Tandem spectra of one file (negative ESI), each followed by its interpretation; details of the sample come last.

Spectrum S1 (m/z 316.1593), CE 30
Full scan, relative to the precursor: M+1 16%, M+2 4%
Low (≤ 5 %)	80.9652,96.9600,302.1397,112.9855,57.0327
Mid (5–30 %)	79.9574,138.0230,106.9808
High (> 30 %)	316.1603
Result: C15H26NO4S-; most likely C15H27NO4S as [M-H]-. No structure assigned. tR 11.4 min.
Peak formulas, by exact mass: m/z 316.1603 C15H26NO4S- (precursor); m/z 138.0230 C3H8NO3S-; m/z 106.9808 C2H3O3S-; m/z 96.9600 HO4S-; m/z 80.9652 HO3S-

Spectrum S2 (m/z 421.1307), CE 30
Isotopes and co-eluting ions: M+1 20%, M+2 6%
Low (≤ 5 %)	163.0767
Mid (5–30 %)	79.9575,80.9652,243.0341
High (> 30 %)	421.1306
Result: C19H26NaO7S-; most likely C19H28O7S as [M+Na-2H]-. No structure assigned. Class: Benzopyrans. This ion alone may not settle the call. tR 11.4 min.
Peak formulas, by exact mass: m/z 421.1306 C19H26NaO7S- (precursor); m/z 243.0341 C10H11O5S-; m/z 163.0767 C10H11O2-; m/z 80.9652 HO3S-

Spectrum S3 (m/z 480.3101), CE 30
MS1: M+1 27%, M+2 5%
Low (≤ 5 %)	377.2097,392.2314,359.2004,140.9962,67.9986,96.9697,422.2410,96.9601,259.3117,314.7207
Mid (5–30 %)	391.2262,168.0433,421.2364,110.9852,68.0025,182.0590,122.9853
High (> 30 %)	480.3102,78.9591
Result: Tentative composition C23H47NO7P-. tR 11.4 min.
Peak formulas, by exact mass: m/z 480.3102 C23H47NO7P- (precursor); m/z 421.2364 C20H38O7P- loss of C3H9N; m/z 391.2262 C19H36O6P- loss of C4H11NO; m/z 377.2097 C18H34O6P-; m/z 182.0590 C5H13NO4P-; m/z 168.0433 C4H11NO4P-; m/z 140.9962 C2H6O5P-; m/z 122.9853 C2H4O4P-; m/z 110.9852 CH4O4P-; m/z 78.9591 O3P-

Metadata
Mass spectrometer: Thermo Scientific Q Exactive Plus
